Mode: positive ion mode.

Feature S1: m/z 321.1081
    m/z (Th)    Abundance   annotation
    154.0497          7.4 C7H8NO3+ (loss of C8H9NO3)
    161.1073          1.5 C10H13N2+ (loss of C5H4O6)
    168.0654          3.7 C8H10NO3+ (loss of C7H7NO3)
    210.0758          3.2 C10H12NO4+ (loss of C5H5NO2)
    214.0861          3.0 C13H12NO2+ (loss of C2H5NO4)
    216.0655          3.3 C12H10NO3+ (loss of C3H7NO3)
    229.0975          4.5 C13H13N2O2+ (loss of C2H4O4)
    230.0810          3.4 C13H12NO3+ (loss of C2H5NO3)
    232.0967          2.2 C13H14NO3+ (loss of C2H3NO3)
    233.0919         12.5 C12H13N2O3+ (loss of C3H4O3)
    234.0759          3.4 C12H12NO4+ (loss of C3H5NO2)
    241.0968          2.3 C14H13N2O2+ (loss of CH4O4)
    242.0809          1.6 C14H12NO3+ (loss of CH5NO3)
    247.1072          2.0 C13H15N2O3+ (loss of C2H2O3)
    257.0919         20.1 C14H13N2O3+ (loss of CH2O2 + H2O)
    258.0758          5.4 C14H12NO4+ (loss of CH5NO2)
    259.1076          4.9 C14H15N2O3+ (loss of CH2O3)
    260.0916         14.8 C14H14NO4+ (loss of CH3NO2)
    261.0867         31.5 C13H13N2O4+ (loss of C2H4O2)
    275.1023         21.9 C14H15N2O4+ (loss of CH2O2)
    276.0863          7.2 C14H14NO5+ (loss of CH3NO)
    279.0974          1.6 C13H15N2O5+ (loss of C2H2O)
    286.0707          5.7 C15H12NO5+ (loss of H2O + NH3)
    293.1127          5.6 C14H17N2O5+ (loss of CO)
    303.0968          5.4 C15H15N2O5+ (loss of H2O)
    303.1312          1.7
    304.0813          3.5 C15H14NO6+ (loss of NH3)
    321.1076        100.0 C15H17N2O6+ precursor
-> Composition C15H17N2O6+; not identified further. Elutes at 250 s.

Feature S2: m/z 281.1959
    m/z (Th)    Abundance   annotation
     85.0654          3.1
     87.0447          5.2 C4H7O2+ (loss of C9H22O4)
     89.0603        100.0 C4H9O2+ (loss of C9H20O4)
    101.0602          7.5 C5H9O2+ (loss of C8H20O4)
    103.0758         72.9 C5H11O2+ (loss of C8H18O4)
    107.0707          3.7
    117.0913          5.7 C6H13O2+ (loss of C7H16O4)
    137.0599          4.4 C8H9O2+ (loss of C5H20O4)
    147.1017         27.1 C7H15O3+ (loss of C6H14O3)
    161.1173          7.8 C8H17O3+ (loss of C5H12O3)
    165.1123          7.1 C7H17O4+ (loss of C6H12O2)
    181.0496          5.9
    205.1436          4.1 C10H21O4+ (loss of C3H8O2)
    221.1166          4.1
    223.1541          7.7 C10H23O5+ (loss of C3H6O)
    281.1949          8.7 C13H29O6+ precursor
-> C13H29O6+; most likely C13H28O6 as [M+H]+. No structure assigned. Elutes at 251 s.

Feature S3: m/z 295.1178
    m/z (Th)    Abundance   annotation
     83.0497         12.3     C5H7O+
     97.0652         20.1 C6H9O+ (loss of C9H10O5)
     99.0444         15.0 C5H7O2+ (loss of C10H12O4)
    109.0651         21.7 C7H9O+ (loss of C8H10O5)
    111.0443         38.0 C6H7O2+ (loss of C9H12O4)
    123.0806         14.8
    127.0392          7.7 C6H7O3+ (loss of C9H12O3)
    139.0389         33.1 C7H7O3+ (loss of C8H12O3)
    141.0546          9.3 C7H9O3+ (loss of C8H10O3)
    151.0753         18.0 C9H11O2+ (loss of C6H8O4)
    153.0546         22.6 C8H9O3+ (loss of C7H10O3)
    163.0389          7.7 C9H7O3+ (loss of C6H12O3)
    171.0804         10.3 C12H11O+ (loss of C3H8O5)
    181.0494        100.0 C9H9O4+ (loss of C6H10O2)
    189.0909         22.0 C12H13O2+ (loss of C3H6O4)
    191.1047          9.3
    203.1062          8.6 C13H15O2+ (loss of C2H4O4)
    207.1013         22.7 C12H15O3+ (loss of C3H4O3)
    217.0856         12.9 C13H13O3+ (loss of C2H6O3)
    219.1013         14.7 C13H15O3+ (loss of C2H4O3)
    221.1168         16.2 C13H17O3+ (loss of C2H2O3)
    231.1011         29.4 C14H15O3+ (loss of CH2O2 + H2O)
    235.0962         59.9 C13H15O4+ (loss of C2H4O2)
    249.1116         58.0 C14H17O4+ (loss of CH2O2)
    259.0960         33.2 C15H15O4+ (loss of 2 H2O)
    277.1068         49.3 C15H17O5+ (loss of H2O)
    277.1428          8.5
    295.1147         23.5 C15H19O6+ precursor
-> C15H19O6+; most likely C15H18O6 as [M+H]+. No structure assigned. Elutes at 252 s.

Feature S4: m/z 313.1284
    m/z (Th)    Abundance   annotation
     97.0652         22.5     C6H9O+
     99.0444          8.9    C5H7O2+
    109.0651         10.1     C7H9O+
    123.0806         15.5
    127.0391          9.8 C6H7O3+ (loss of C9H14O4)
    127.0754          7.5 C7H11O2+ (loss of C8H10O5)
    139.0389         32.3 C7H7O3+ (loss of C8H14O4)
    141.0546         11.9 C7H9O3+ (loss of C8H12O4)
    151.0753         19.7 C9H11O2+ (loss of C6H10O5)
    153.0546         22.9 C8H9O3+ (loss of C7H12O4)
    161.0960          6.8 C11H13O+ (loss of C4H8O6)
    163.0389          6.5 C9H7O3+ (loss of C6H14O4)
    169.0495         11.9 C8H9O4+ (loss of C7H12O3)
    171.0801          8.9 C12H11O+ (loss of C3H10O6)
    179.1065          7.1 C11H15O2+ (loss of C4H6O5)
    181.0494        100.0 C9H9O4+ (loss of C6H12O3)
    189.0909         24.6 C12H13O2+ (loss of C3H8O5)
    203.1066         10.4 C13H15O2+ (loss of C2H6O5)
    207.1014         34.4 C12H15O3+ (loss of C3H6O4)
    217.0858         16.0 C13H13O3+ (loss of C2H8O4)
    221.1170         19.3 C13H17O3+ (loss of C2H4O4)
    231.1015         31.2 C14H15O3+ (loss of CH6O4)
    235.0963         87.8 C13H15O4+ (loss of C2H6O3)
    249.1119         73.7 C14H17O4+ (loss of CH2O2 + H2O)
    253.1067         17.3 C13H17O5+ (loss of C2H4O2)
    259.0963         40.2 C15H15O4+ (loss of 3 H2O)
    277.1069         66.7 C15H17O5+ (loss of 2 H2O)
    295.1169         12.4 C15H19O6+ (loss of H2O)
-> C15H21O7+; most likely C15H20O7 as [M+H]+. No structure assigned. Elutes at 252 s.

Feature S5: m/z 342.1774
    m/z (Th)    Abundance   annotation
     87.0446          3.0
     89.0603          6.7    C4H9O2+
     99.0445          4.6    C5H7O2+
    103.0394          3.8
    117.0550          3.9
    133.0861          7.1
    208.1194         33.2 C9H14N5O+ (loss of C5H10O4)
    250.1298        100.0 C11H16N5O2+ (loss of C3H8O3)
    307.1181          3.1
    324.1670         53.8 C14H22N5O4+ (loss of H2O)
    342.1768         97.7 C14H24N5O5+ precursor
-> Tentative composition C14H24N5O5+. Elutes at 253 s.

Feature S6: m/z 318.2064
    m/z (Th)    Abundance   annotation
     83.0497          4.3     C5H7O+
    109.0651          3.5
    169.0862          4.0
    219.1016          6.7 C13H15O3+ (loss of C6H13N)
    230.1171          3.6
    237.1120          8.8
    247.0967          5.2
    258.1317          6.8
    265.1071         10.8
    272.2007         17.0 C18H26NO+ (loss of CH2O2)
    283.1179         11.7
    300.1957        100.0 C19H26NO2+ (loss of H2O)
    318.2061         92.4 C19H28NO3+ precursor
-> Composition C19H28NO3+; not identified further. Elutes at 254 s.

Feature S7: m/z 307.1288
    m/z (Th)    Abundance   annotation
    122.0601          1.3 C7H8NO+ (loss of C8H11NO4)
    140.0705          1.6 C7H10NO2+ (loss of C8H9NO3)
    168.0655          1.8 C8H10NO3+ (loss of C7H9NO2)
    178.0862          5.8 C10H12NO2+ (loss of C5H7NO3)
    188.1069          1.2 C12H14NO+ (loss of C3H5NO4)
    202.0862          2.4 C12H12NO2+ (loss of C3H7NO3)
    205.0980          2.0 C11H13N2O2+ (loss of C4H6O3)
    206.0811          2.4 C11H12NO3+ (loss of C4H7NO2)
    219.1138          2.6 C12H15N2O2+ (loss of C3H4O3)
    220.0969          1.0 C12H14NO3+ (loss of C3H5NO2)
    229.0989          2.3
    230.0811          2.9 C13H12NO3+ (loss of C2H7NO2)
    244.0969          2.5 C14H14NO3+ (loss of CH5NO2)
    247.1079         12.5 C13H15N2O3+ (loss of C2H4O2)
    248.0914          1.1 C13H14NO4+ (loss of C2H5NO)
    257.1283          1.6
    261.1222          1.5
    262.1072          1.7 C14H16NO4+ (loss of CH3NO)
    263.1390          1.3 C14H19N2O3+ (loss of CO2)
    265.1182         15.7 C13H17N2O4+ (loss of C2H2O)
    271.1069          1.6 C15H15N2O3+ (loss of 2 H2O)
    272.0916          2.0 C15H14NO4+ (loss of H2O + NH3)
    275.1391          3.8
    289.0827          2.1
    289.1182         15.4 C15H17N2O4+ (loss of H2O)
    289.1536          4.8
    290.1024          1.3 C15H16NO5+ (loss of NH3)
    307.1289        100.0 C15H19N2O5+ precursor
-> Composition C15H19N2O5+; not identified further. Elutes at 257 s.

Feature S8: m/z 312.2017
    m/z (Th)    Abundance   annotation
     89.0602         23.4    C4H9O2+
    103.0757         12.8   C5H11O2+
    117.0548        100.0 C5H9O3+ (loss of C8H21NO4)
    131.0704         16.5 C6H11O3+ (loss of C7H19NO4)
    133.0860          4.3
    147.1015         11.9 C7H15O3+ (loss of C6H15NO4)
    165.1122          3.8
    175.0966          3.2
    205.1433          5.1 C10H21O4+ (loss of C3H9NO3)
    295.1751         11.2 C13H27O7+ (loss of NH3)
-> C13H30NO7+; most likely C13H26O7 as [M+NH4]+. No structure assigned. Elutes at 258 s.
Structure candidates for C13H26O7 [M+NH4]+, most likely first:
  13% COCCOCCOCCOCCOCCC(=O)OC
  3% CCOC(=O)COCCOCCOCCOCCOC
  84% not listed

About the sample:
Source given for the study: Bacillariophyta
MS platform: Q Exactive
Study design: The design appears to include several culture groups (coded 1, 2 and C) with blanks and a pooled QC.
Preparation in this study: Culture extracts concentrated by PPL solid-phase extraction; analysed on a Q Exactive LC-MS.
Sample: extract: PPL solid-phase extraction
Dataset: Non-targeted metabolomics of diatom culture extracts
